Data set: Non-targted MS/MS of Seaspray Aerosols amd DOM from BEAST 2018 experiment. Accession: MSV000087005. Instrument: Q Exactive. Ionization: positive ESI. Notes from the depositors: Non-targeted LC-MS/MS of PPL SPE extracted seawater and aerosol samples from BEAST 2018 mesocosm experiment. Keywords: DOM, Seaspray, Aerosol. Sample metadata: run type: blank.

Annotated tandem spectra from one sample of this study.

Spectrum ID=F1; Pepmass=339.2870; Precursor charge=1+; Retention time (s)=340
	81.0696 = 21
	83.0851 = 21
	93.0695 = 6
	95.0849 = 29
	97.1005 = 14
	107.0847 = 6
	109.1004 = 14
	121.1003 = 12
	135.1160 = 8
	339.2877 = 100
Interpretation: The ion is C21H39O3+. Likely class: Glycerolipids. (p = 1.00).
Peak formulas, by exact mass: 81.0696 = C6H9+; 83.0851 = C6H11+; 93.0695 = C7H9+; 95.0849 = C7H11+; 97.1005 = C7H13+; 107.0847 = C8H11+; 109.1004 = C8H13+; 121.1003 = C9H13+; 135.1160 = C10H15+; 339.2877 = C21H39O3+ (precursor)

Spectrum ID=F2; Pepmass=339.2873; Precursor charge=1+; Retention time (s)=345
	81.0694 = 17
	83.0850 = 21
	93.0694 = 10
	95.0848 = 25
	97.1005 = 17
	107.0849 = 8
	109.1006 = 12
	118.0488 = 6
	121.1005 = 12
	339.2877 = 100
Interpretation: The ion is C21H39O3+. Likely class: Glycerolipids. (p = 1.00).
Peak formulas, by exact mass: 81.0694 = C6H9+; 83.0850 = C6H11+; 93.0694 = C7H9+; 95.0848 = C7H11+; 97.1005 = C7H13+; 107.0849 = C8H11+; 109.1006 = C8H13+; 121.1005 = C9H13+; 339.2877 = C21H39O3+ (precursor)

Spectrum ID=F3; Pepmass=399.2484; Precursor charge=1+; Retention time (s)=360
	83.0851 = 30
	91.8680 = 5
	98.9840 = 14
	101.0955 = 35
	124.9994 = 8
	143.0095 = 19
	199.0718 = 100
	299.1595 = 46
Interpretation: Tri(butoxyethyl)phosphate, C18H39O7P, [M+H]+, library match (level 2). SMILES CCCCOCCOP(=O)(OCCOCCCC)OCCOCCCC. Belongs to Organic acids and derivatives > Organic phosphoric acids and derivatives.
Peak formulas, by exact mass: 83.0851 = C6H11+; 98.9840 = H4O4P+; 101.0955 = C6H13O+; 124.9994 = C2H6O4P+; 143.0095 = C2H8O5P+; 199.0718 = C6H16O5P+; 299.1595 = C12H28O6P+

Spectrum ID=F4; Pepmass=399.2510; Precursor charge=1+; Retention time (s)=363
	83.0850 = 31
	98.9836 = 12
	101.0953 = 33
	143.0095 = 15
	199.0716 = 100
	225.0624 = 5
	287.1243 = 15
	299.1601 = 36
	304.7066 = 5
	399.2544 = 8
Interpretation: Formula C18H39O7P, ion [M+H]+. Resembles Tri(butoxyethyl)phosphate (CCCCOCCOP(=O)(OCCOCCCC)OCCOCCCC) but not peak for peak; possibly an isomer.
Peak formulas, by exact mass: 83.0850 = C6H11+; 98.9836 = H4O4P+; 101.0953 = C6H13O+; 143.0095 = C2H8O5P+; 199.0716 = C6H16O5P+; 299.1601 = C12H28O6P+

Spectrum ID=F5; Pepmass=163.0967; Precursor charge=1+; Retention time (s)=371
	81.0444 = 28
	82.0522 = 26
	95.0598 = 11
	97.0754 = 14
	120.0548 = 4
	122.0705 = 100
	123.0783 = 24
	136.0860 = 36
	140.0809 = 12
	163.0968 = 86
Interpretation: The ion is C8H11N4+. (p = 1.00).
Peak formulas, by exact mass: 81.0444 = C4H5N2+; 95.0598 = C5H7N2+; 97.0754 = C5H9N2+; 120.0548 = C6H6N3+; 122.0705 = C6H8N3+; 123.0783 = C6H9N3+•; 136.0860 = C7H10N3+; 163.0968 = C8H11N4+ (precursor)

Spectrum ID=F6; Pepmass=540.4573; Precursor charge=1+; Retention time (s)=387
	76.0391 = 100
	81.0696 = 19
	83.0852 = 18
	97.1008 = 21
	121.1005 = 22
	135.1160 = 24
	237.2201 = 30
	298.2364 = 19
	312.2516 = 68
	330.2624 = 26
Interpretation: C32H62NO5+; most likely C32H61NO5 as [M+H]+. No structure assigned. (p = 0.98).
Peak formulas, by exact mass: 76.0391 = C2H6NO2+; 81.0696 = C6H9+; 83.0852 = C6H11+; 97.1008 = C7H13+; 121.1005 = C9H13+; 135.1160 = C10H15+; 237.2201 = C16H29O+; 298.2364 = C17H32NO3+; 312.2516 = C18H34NO3+; 330.2624 = C18H36NO4+
Structure candidates for C32H61NO5 [M+H]+, most likely first: CCCCCCCCCCCCCC(=O)OC(CCCCCCCCCCCCC)CC(=O)NCC(=O)O (in silico) 0.09; CC(C)CCCCCCCCCCC(=O)OC(CCCCCCCCCCC(C)C)CC(=O)NCC(=O)O 0.09; other 0.82

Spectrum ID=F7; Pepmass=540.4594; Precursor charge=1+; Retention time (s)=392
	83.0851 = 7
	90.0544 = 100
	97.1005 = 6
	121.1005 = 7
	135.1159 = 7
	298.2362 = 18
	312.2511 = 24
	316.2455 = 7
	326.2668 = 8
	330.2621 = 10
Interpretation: C32H62NO5+; most likely C32H61NO5 as [M+H]+. No structure assigned. Likely class: Carboxylic acids and derivatives. (p = 0.99).
Peak formulas, by exact mass: 83.0851 = C6H11+; 90.0544 = C3H8NO2+; 97.1005 = C7H13+; 121.1005 = C9H13+; 135.1159 = C10H15+; 298.2362 = C17H32NO3+; 312.2511 = C18H34NO3+; 316.2455 = C17H34NO4+; 326.2668 = C19H36NO3+; 330.2621 = C18H36NO4+

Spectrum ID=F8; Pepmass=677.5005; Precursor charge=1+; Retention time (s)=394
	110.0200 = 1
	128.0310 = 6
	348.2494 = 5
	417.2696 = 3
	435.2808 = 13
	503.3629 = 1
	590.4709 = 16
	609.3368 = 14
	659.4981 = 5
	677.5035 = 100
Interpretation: C37H70N2NaO7+; most likely C37H70N2O7 as [M+Na]+. No structure assigned. (p = 0.96).
Peak formulas, by exact mass: 110.0200 = C3H5NNaO2+; 128.0310 = C3H7NNaO3+; 417.2696 = C22H38N2NaO4+; 435.2808 = C22H40N2NaO5+; 677.5035 = C37H70N2NaO7+ (precursor)
Structure candidates for C37H70N2O7 [M+Na]+, most likely first: CC(C)CCCCCCCCCCCC(=O)OC(CCCCCCCCCCCC(C)C)CC(=O)NCC(=O)NC(CO)C(=O)O 0.50; NAGlySer 15:0/17:0, CCCCCCCCCCCCCCC(=O)OC(CCCCCCCC)CCCCCCCC(=O)NCC(=O)NC(CO)C(=O)O 0.11; CCCC(C)CCCCCCCCCC(CC(=O)NCC(=O)NC(CO)C(=O)O)OC(=O)CCCCCCCCCCCC(C)C 0.04; other 0.35

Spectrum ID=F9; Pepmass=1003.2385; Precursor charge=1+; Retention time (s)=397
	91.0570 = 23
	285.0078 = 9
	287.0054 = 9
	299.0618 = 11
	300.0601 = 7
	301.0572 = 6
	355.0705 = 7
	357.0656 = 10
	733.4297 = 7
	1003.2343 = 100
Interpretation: Not annotated.

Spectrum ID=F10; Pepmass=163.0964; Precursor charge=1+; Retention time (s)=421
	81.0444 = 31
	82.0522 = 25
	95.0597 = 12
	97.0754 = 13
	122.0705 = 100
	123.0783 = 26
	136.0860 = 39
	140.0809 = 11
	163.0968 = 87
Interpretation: The ion is C8H11N4+. (p = 1.00).
Peak formulas, by exact mass: 81.0444 = C4H5N2+; 95.0597 = C5H7N2+; 97.0754 = C5H9N2+; 122.0705 = C6H8N3+; 123.0783 = C6H9N3+•; 136.0860 = C7H10N3+; 163.0968 = C8H11N4+ (precursor)

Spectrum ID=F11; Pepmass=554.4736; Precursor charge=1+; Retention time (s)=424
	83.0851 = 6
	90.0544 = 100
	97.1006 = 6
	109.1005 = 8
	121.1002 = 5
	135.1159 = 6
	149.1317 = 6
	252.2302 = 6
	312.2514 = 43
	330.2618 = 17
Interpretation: C33H64NO5+; most likely C33H63NO5 as [M+H]+. No structure assigned. (p = 1.00).
Peak formulas, by exact mass: 83.0851 = C6H11+; 90.0544 = C3H8NO2+; 97.1006 = C7H13+; 109.1005 = C8H13+; 121.1002 = C9H13+; 135.1159 = C10H15+; 149.1317 = C11H17+; 252.2302 = C16H30NO+; 312.2514 = C18H34NO3+; 330.2618 = C18H36NO4+
Structure candidates for C33H63NO5 [M+H]+, most likely first: COC(=O)CNC(=O)CC(CCCCCCCCCC(C)C)OC(=O)CCCCCCCCCCCC(C)C (in silico) 0.21; other 0.79

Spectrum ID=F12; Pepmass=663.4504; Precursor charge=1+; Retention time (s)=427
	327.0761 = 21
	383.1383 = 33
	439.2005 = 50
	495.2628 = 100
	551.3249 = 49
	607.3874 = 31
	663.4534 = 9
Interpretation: [M+H]+, C42H63O4P, CC(C)(C)c1ccc(OP(=O)(Oc2ccc(C(C)(C)C)cc2C(C)(C)C)Oc2ccc(C(C)(C)C)cc2C(C)(C)C)c(C(C)(C)C)c1, Tris(2,4-di-tert-butylphenyl)phosphate [level 2]. Class: Organic acids and derivatives > Organic phosphoric acids and derivatives.
Peak formulas, by exact mass: 383.1383 = C22H24O4P+; 439.2005 = C26H32O4P+; 495.2628 = C30H40O4P+; 551.3249 = C34H48O4P+; 607.3874 = C38H56O4P+; 663.4534 = C42H64O4P+ (precursor)

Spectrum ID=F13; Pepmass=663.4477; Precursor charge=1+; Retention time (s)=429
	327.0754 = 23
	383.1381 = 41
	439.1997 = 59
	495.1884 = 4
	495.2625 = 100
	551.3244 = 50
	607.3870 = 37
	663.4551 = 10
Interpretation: C42H63O4P, seen as [M+H]+. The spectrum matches Tris(2,4-di-tert-butylphenyl)phosphate, CC(C)(C)c1ccc(OP(=O)(Oc2ccc(C(C)(C)C)cc2C(C)(C)C)Oc2ccc(C(C)(C)C)cc2C(C)(C)C)c(C(C)(C)C)c1 (MSI level 2).
Peak formulas, by exact mass: 383.1381 = C22H24O4P+; 439.1997 = C26H32O4P+; 495.2625 = C30H40O4P+; 551.3244 = C34H48O4P+; 607.3870 = C38H56O4P+; 663.4551 = C42H64O4P+ (precursor)

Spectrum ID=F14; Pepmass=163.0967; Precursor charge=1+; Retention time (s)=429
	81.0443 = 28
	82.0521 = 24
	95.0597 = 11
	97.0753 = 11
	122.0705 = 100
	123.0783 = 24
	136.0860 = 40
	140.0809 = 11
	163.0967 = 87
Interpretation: The ion is C8H11N4+. (p = 1.00).
Peak formulas, by exact mass: 81.0443 = C4H5N2+; 95.0597 = C5H7N2+; 97.0753 = C5H9N2+; 122.0705 = C6H8N3+; 123.0783 = C6H9N3+•; 136.0860 = C7H10N3+; 163.0967 = C8H11N4+ (precursor)

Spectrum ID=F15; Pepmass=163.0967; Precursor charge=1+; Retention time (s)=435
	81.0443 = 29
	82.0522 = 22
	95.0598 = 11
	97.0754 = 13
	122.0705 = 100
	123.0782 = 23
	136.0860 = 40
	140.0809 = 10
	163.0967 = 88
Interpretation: The ion is C8H11N4+. (p = 1.00).
Peak formulas, by exact mass: 81.0443 = C4H5N2+; 95.0598 = C5H7N2+; 97.0754 = C5H9N2+; 122.0705 = C6H8N3+; 123.0782 = C6H9N3+•; 136.0860 = C7H10N3+; 163.0967 = C8H11N4+ (precursor)

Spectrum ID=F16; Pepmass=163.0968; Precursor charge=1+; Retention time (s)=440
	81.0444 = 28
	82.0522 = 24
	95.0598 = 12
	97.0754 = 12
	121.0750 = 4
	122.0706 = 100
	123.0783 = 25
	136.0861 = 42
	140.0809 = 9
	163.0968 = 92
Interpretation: The ion is C8H11N4+. (p = 1.00).
Peak formulas, by exact mass: 81.0444 = C4H5N2+; 95.0598 = C5H7N2+; 97.0754 = C5H9N2+; 121.0750 = C7H9N2+; 122.0706 = C6H8N3+; 123.0783 = C6H9N3+•; 136.0861 = C7H10N3+; 163.0968 = C8H11N4+ (precursor)

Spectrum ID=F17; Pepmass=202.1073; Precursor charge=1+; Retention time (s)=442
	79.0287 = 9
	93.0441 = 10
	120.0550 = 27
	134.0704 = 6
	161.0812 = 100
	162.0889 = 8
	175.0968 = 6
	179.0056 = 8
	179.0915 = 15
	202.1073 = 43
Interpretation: The ion is C10H12N5+. (p = 0.99).
Peak formulas, by exact mass: 79.0287 = C4H3N2+; 93.0441 = C5H5N2+; 120.0550 = C6H6N3+; 134.0704 = C7H8N3+; 161.0812 = C8H9N4+; 175.0968 = C9H11N4+; 202.1073 = C10H12N5+ (precursor)

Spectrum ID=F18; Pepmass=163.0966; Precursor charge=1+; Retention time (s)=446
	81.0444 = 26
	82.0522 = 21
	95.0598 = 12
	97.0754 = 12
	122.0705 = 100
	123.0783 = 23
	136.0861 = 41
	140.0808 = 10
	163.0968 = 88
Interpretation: The ion is C8H11N4+. (p = 1.00).
Peak formulas, by exact mass: 81.0444 = C4H5N2+; 95.0598 = C5H7N2+; 97.0754 = C5H9N2+; 122.0705 = C6H8N3+; 123.0783 = C6H9N3+•; 136.0861 = C7H10N3+; 163.0968 = C8H11N4+ (precursor)

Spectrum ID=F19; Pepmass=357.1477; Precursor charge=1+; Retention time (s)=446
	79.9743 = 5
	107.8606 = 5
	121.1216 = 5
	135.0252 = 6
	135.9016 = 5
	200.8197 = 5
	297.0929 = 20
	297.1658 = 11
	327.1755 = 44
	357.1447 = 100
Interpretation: No confident match or formula.

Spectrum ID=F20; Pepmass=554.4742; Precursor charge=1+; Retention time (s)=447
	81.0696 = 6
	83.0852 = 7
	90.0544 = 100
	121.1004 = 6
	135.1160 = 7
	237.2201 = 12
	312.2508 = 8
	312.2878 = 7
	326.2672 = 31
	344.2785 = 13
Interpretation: C33H64NO5+; most likely C33H63NO5 as [M+H]+. No structure assigned. (p = 0.99).
Peak formulas, by exact mass: 81.0696 = C6H9+; 83.0852 = C6H11+; 90.0544 = C3H8NO2+; 121.1004 = C9H13+; 135.1160 = C10H15+; 237.2201 = C16H29O+; 312.2508 = C18H34NO3+; 312.2878 = C19H38NO2+; 326.2672 = C19H36NO3+; 344.2785 = C19H38NO4+

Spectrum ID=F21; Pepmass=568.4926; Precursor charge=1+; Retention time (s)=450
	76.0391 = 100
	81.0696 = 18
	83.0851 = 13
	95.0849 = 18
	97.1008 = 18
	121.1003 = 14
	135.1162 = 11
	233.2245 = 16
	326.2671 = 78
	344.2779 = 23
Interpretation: C34H66NO5+; most likely C34H65NO5 as [M+H]+. No structure assigned. Likely class: Carboxylic acids and derivatives. (p = 1.00).
Peak formulas, by exact mass: 76.0391 = C2H6NO2+; 81.0696 = C6H9+; 83.0851 = C6H11+; 95.0849 = C7H11+; 97.1008 = C7H13+; 121.1003 = C9H13+; 135.1162 = C10H15+; 233.2245 = C17H29+; 326.2671 = C19H36NO3+; 344.2779 = C19H38NO4+
Structure candidates for C34H65NO5 [M+H]+, most likely first: CC(C)CCCCCCCCCCCC(=O)OC(CCCCCCCCCCCC(C)C)CC(=O)NCC(=O)O 0.48; other 0.52

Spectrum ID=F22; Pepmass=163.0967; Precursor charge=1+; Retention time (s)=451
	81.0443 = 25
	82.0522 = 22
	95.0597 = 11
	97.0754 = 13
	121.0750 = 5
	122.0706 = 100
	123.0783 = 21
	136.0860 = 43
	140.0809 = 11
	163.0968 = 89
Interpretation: The ion is C8H11N4+. (p = 1.00).
Peak formulas, by exact mass: 81.0443 = C4H5N2+; 95.0597 = C5H7N2+; 97.0754 = C5H9N2+; 121.0750 = C7H9N2+; 122.0706 = C6H8N3+; 123.0783 = C6H9N3+•; 136.0860 = C7H10N3+; 163.0968 = C8H11N4+ (precursor)

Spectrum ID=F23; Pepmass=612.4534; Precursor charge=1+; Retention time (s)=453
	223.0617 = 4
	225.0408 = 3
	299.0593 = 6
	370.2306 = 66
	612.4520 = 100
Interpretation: Unassigned.

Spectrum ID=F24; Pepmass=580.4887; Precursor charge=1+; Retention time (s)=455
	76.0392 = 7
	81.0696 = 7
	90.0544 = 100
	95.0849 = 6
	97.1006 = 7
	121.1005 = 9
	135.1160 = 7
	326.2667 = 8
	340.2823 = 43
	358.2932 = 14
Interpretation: C35H66NO5+; most likely C35H65NO5 as [M+H]+. No structure assigned. (p = 0.99).
Peak formulas, by exact mass: 76.0392 = C2H6NO2+; 81.0696 = C6H9+; 90.0544 = C3H8NO2+; 95.0849 = C7H11+; 97.1006 = C7H13+; 121.1005 = C9H13+; 135.1160 = C10H15+; 326.2667 = C19H36NO3+; 340.2823 = C20H38NO3+; 358.2932 = C20H40NO4+
Structure candidates for C35H65NO5 [M+H]+, most likely first: COC(=O)CNC(=O)CC(CCCCCCCCCCCC(C)C)OC(=O)CCC=CCCCCCCCC(C)C 0.46; other 0.54

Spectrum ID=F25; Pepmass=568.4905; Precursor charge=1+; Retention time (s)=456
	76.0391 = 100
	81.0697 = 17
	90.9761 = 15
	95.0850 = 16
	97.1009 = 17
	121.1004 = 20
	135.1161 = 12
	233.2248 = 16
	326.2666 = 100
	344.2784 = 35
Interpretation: C34H66NO5+; most likely C34H65NO5 as [M+H]+. No structure assigned. Likely class: Carboxylic acids and derivatives. (p = 0.98).
Peak formulas, by exact mass: 76.0391 = C2H6NO2+; 81.0697 = C6H9+; 95.0850 = C7H11+; 97.1009 = C7H13+; 121.1004 = C9H13+; 135.1161 = C10H15+; 233.2248 = C17H29+; 326.2666 = C19H36NO3+; 344.2784 = C19H38NO4+
Structure candidates for C34H65NO5 [M+H]+, most likely first: CC(C)CCCCCCCCCCCC(=O)OC(CCCCCCCCCCCC(C)C)CC(=O)NCC(=O)O 0.48; other 0.52

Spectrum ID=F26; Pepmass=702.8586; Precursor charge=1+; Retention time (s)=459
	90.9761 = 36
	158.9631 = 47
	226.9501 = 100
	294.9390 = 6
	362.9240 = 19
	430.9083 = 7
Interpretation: Unknown.

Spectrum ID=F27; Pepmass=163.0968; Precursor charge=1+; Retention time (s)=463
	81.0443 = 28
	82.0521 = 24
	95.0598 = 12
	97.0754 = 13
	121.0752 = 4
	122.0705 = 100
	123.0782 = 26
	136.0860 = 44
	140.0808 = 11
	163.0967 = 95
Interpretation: The ion is C8H11N4+. (p = 1.00).
Peak formulas, by exact mass: 81.0443 = C4H5N2+; 95.0598 = C5H7N2+; 97.0754 = C5H9N2+; 121.0752 = C7H9N2+; 122.0705 = C6H8N3+; 123.0782 = C6H9N3+•; 136.0860 = C7H10N3+; 163.0967 = C8H11N4+ (precursor)

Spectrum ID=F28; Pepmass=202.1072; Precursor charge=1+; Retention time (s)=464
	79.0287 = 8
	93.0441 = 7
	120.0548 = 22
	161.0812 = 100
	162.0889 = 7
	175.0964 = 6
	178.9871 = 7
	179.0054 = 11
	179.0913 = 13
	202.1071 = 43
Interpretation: The ion is C10H12N5+. (p = 1.00).
Peak formulas, by exact mass: 79.0287 = C4H3N2+; 93.0441 = C5H5N2+; 120.0548 = C6H6N3+; 161.0812 = C8H9N4+; 175.0964 = C9H11N4+; 202.1071 = C10H12N5+ (precursor)

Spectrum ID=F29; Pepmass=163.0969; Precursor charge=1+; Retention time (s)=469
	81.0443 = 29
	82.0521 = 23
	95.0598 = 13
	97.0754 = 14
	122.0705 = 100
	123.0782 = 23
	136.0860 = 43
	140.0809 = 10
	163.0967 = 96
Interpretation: The ion is C8H11N4+. (p = 1.00).
Peak formulas, by exact mass: 81.0443 = C4H5N2+; 95.0598 = C5H7N2+; 97.0754 = C5H9N2+; 122.0705 = C6H8N3+; 123.0782 = C6H9N3+•; 136.0860 = C7H10N3+; 163.0967 = C8H11N4+ (precursor)

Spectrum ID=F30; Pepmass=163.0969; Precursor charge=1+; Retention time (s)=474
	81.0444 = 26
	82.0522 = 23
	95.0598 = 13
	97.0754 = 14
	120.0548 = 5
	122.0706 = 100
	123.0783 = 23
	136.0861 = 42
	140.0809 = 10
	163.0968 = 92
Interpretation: The ion is C8H11N4+. (p = 1.00).
Peak formulas, by exact mass: 81.0444 = C4H5N2+; 95.0598 = C5H7N2+; 97.0754 = C5H9N2+; 120.0548 = C6H6N3+; 122.0706 = C6H8N3+; 123.0783 = C6H9N3+•; 136.0861 = C7H10N3+; 163.0968 = C8H11N4+ (precursor)
